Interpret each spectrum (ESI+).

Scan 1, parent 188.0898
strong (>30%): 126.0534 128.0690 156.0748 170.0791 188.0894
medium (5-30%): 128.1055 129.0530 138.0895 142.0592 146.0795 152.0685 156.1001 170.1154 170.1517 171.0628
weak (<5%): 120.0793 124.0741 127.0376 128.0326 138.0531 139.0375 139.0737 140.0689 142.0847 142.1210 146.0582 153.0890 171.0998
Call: Ion formula C8H14NO4+; adduct and structure open. tR 1.4 min.

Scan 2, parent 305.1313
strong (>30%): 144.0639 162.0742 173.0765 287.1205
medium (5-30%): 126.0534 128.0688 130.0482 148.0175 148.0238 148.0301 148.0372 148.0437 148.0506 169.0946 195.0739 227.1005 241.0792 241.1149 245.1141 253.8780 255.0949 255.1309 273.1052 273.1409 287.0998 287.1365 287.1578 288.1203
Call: Ion C12H21N2O7+, likely [M+H]+ of C12H20N2O7; structure open. Class: Carboxylic acids and derivatives. tR 1.4 min.

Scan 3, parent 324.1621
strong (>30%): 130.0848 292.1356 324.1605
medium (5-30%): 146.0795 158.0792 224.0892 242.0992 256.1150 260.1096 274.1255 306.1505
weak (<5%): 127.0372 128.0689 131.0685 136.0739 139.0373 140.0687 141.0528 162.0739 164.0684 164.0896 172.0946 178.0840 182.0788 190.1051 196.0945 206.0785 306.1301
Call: Ion formula C13H26NO8+; adduct and structure open. Class: Organooxygen compounds. tR 1.4 min.

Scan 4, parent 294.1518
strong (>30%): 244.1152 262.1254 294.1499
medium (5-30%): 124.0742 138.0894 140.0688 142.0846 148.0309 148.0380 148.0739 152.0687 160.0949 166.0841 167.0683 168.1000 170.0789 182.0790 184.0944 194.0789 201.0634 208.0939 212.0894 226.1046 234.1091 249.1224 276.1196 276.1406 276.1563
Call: Ion C12H24NO7+, likely [M+H]+ of C12H23NO7; structure open. Class: Organooxygen compounds. tR 1.5 min.

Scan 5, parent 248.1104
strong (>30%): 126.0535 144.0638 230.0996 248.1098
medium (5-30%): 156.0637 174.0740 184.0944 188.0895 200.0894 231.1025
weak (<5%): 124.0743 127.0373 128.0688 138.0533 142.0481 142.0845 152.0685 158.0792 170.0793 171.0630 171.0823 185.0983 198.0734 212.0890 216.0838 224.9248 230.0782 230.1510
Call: Ion formula C10H18NO6+; adduct and structure open. tR 1.5 min.

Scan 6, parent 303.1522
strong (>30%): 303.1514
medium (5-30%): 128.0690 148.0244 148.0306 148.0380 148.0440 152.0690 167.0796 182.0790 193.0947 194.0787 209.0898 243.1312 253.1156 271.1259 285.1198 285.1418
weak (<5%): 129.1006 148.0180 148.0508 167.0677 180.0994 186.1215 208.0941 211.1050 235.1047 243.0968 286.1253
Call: Ion C13H23N2O6+, likely [M+H]+ of C13H22N2O6; structure open. tR 1.5 min.
Structure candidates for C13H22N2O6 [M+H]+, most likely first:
  Mycosporine glutaminol, COC1=C(NC(CO)CCC(N)=O)CC(O)(CO)CC1=O, p=0.50
  aplysiapalythine A, COC1=C(NCC(=O)O)CC(O)(CO)CC1=NCC(C)O, p=0.09
  Mycosporine-ornithine, COC1=C(NCCCC(N)C(=O)O)CC(O)(CO)CC1=O, p=0.05
  Palythinol, COC1=C(NC(C)CO)CC(O)(CO)CC1=NCC(=O)O, p=0.04
  other, p=0.32

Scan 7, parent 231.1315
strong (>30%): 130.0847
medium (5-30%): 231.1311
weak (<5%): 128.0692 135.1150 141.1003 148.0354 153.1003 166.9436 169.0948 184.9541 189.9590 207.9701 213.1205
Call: Ion formula C10H19N2O4+; adduct and structure open. Class: Carboxylic acids and derivatives. tR 1.5 min.

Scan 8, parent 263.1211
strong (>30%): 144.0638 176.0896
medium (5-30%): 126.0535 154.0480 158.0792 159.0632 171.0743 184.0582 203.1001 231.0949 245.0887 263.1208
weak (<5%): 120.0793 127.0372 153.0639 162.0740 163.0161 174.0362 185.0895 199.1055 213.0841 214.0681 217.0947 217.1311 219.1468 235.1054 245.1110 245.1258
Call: Ion C10H19N2O6+, likely [M+H]+ of C10H18N2O6; structure open. Class: Carboxylic acids and derivatives. tR 1.5 min.
Structure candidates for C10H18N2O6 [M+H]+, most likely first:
  COC(=O)CCC(NC(=O)C(N)CO)C(=O)OC (in silico), p=0.16
  other, p=0.84

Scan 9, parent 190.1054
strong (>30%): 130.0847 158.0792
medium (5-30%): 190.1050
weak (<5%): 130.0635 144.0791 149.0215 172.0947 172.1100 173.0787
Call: Ion formula C8H16NO4+; adduct and structure open. tR 1.6 min.

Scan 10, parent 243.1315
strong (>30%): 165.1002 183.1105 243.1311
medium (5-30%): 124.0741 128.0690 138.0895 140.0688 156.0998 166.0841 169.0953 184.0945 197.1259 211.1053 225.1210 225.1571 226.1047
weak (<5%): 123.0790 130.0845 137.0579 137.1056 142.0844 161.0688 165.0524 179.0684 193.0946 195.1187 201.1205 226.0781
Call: Fragments: 197.1259 C10H17N2O2+, 183.1105 C9H15N2O2+, 165.1002 C9H13N2O+, 156.0998 C8H14NO2+. Ion formula C11H19N2O4+; adduct and structure open. Class: Carboxylic acids and derivatives. tR 1.6 min.

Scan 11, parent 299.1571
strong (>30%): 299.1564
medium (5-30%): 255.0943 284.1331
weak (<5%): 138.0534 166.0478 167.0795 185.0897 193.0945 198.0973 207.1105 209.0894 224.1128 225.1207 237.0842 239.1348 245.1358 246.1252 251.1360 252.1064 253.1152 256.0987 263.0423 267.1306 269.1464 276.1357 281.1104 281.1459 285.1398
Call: Ion C14H23N2O5+, likely [M+H]+ of C14H22N2O5; structure open. tR 1.6 min.

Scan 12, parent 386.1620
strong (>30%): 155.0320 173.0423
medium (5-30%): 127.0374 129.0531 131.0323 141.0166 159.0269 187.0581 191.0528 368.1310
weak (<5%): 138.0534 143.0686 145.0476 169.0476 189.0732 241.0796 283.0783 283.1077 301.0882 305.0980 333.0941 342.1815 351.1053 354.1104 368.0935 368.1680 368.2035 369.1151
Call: Assigned ions: 191.0528 C7H11O6+, 173.0423 C7H9O5+, 155.0320 C7H7O4+. Ion C14H28NO11+, likely [M+NH4]+ of C14H24O11; structure open. Class: Organooxygen compounds. tR 1.6 min.

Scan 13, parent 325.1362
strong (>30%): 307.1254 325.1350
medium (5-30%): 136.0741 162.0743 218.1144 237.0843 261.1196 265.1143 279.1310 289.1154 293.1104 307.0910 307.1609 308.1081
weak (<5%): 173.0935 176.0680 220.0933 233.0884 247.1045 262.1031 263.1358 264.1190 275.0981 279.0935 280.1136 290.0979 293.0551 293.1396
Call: Ion formula C15H21N2O6+; adduct and structure open. tR 1.6 min.

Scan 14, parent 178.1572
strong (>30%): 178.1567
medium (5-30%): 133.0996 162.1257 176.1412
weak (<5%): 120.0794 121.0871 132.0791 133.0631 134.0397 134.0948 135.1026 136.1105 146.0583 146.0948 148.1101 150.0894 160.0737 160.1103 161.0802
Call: Ion C12H20N+, likely [M+H]+ of C12H19N; structure open. Class: Benzene and substituted derivatives. tR 1.7 min.
Structure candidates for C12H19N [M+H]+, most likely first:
  2,6-Diisopropylaniline, CC(C)c1cccc(C(C)C)c1N, p=0.30
  other, p=0.70

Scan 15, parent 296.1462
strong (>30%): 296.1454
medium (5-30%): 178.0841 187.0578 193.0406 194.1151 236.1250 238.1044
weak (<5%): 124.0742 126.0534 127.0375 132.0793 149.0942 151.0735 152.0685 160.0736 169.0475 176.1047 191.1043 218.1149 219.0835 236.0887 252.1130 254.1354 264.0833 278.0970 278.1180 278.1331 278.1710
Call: Peaks explained: 238.1044 C12H16NO4+, 236.1250 C13H18NO3+, 194.1151 C11H16NO2+, 187.0578 C8H11O5+, 178.0841 C10H12NO2+, 127.0375 C6H7O3+. Ion formula C15H22NO5+; adduct and structure open. tR 1.7 min.

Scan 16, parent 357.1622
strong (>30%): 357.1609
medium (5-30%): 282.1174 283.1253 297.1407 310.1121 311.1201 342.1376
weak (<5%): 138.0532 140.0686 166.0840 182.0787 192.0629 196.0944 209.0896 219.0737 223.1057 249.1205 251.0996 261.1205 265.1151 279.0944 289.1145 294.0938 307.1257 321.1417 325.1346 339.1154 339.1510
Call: Assigned ions: 311.1201 C14H19N2O6+, 297.1407 C14H21N2O5+. Tentative composition C16H25N2O7+. tR 1.7 min.

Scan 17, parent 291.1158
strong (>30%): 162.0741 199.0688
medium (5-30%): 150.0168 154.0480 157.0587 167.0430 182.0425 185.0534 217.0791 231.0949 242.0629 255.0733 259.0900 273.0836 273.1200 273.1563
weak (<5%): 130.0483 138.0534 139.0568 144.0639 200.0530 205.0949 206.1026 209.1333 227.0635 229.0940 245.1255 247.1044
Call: Assigned ions: 199.0688 C8H11N2O4+, 162.0741 C6H12NO4+, 157.0587 C6H9N2O3+. Ion C11H19N2O7+, likely [M+H]+ of C11H18N2O7; structure open. Class: Carboxylic acids and derivatives. tR 1.7 min.

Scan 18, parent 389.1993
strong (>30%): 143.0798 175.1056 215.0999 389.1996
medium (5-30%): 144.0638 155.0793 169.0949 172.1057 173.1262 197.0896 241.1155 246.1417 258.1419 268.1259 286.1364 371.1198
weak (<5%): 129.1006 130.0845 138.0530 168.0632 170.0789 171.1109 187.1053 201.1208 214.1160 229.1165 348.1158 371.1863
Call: Fragment formulas: 215.0999 C9H15N2O4+, 175.1056 C7H15N2O3+, 143.0798 C6H11N2O2+. Ion C16H29N4O7+, likely [M+H]+ of C16H28N4O7; structure open. tR 1.7 min.

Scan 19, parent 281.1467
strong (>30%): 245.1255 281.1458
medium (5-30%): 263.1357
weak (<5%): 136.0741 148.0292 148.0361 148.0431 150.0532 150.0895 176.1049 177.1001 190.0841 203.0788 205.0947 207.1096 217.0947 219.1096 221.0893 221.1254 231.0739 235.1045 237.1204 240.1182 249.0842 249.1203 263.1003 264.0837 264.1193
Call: Ion formula C14H21N2O4+; adduct and structure open. tR 1.8 min.
Structure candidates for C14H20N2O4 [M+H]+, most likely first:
  NCCCC(NC(Cc1ccccc1)C(=O)O)C(=O)O, p=0.16
  2,5-bis(propylamino)terephthalic acid, CCCNc1cc(C(=O)O)c(NCCC)cc1C(=O)O, p=0.09
  other, p=0.75

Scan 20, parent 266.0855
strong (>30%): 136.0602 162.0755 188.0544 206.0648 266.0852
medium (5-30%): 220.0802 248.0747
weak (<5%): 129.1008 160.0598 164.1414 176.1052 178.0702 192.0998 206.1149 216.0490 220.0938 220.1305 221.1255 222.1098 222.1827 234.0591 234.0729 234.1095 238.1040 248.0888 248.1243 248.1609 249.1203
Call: Ion C10H12N5O4+, likely [M+H]+ of C10H11N5O4; structure open. Class: Carboxylic acids and derivatives. tR 1.8 min.

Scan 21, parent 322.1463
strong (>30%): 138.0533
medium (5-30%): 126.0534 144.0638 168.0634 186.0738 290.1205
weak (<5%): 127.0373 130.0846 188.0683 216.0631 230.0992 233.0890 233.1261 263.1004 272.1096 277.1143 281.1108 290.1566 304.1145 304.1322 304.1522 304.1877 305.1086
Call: Ion C13H24NO8+, likely [M+H]+ of C13H23NO8; structure open. Class: Organooxygen compounds. tR 1.8 min.
Structure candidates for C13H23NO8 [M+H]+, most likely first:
  COC(=O)C(C)OC1C(O)C(CO)OC(OC)C1NC(C)=O, p=0.30
  CC(=O)NC1C(OCCCCC(=O)O)OC(CO)C(O)C1O, p=0.03
  other, p=0.67

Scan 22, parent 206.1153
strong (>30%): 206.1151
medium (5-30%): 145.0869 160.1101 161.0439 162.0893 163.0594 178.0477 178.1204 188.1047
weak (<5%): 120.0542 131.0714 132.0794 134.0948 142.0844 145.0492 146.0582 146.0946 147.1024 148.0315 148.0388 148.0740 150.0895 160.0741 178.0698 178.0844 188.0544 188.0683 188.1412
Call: Peaks explained: 188.1047 C12H14NO+, 178.1204 C11H16NO+, 162.0893 C10H12NO+, 160.1101 C11H14N+. Ion formula C12H16NO2+; adduct and structure open. tR 1.8 min.

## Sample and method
Instrument: Orbitrap Fusion
Preparation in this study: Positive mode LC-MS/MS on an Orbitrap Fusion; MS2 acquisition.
Study design: Interlaboratory comparison of LC-MS profiling of marine dissolved organic matter and algal extracts. Samples include algal extract alone, a marine DOM matrix, and mixtures of algal extract with the matrix at different proportions.
Run details: method: positive mode, MS2, Orbitrap Fusion
Project: DOM Interlab-LCMS 2021 - lab20
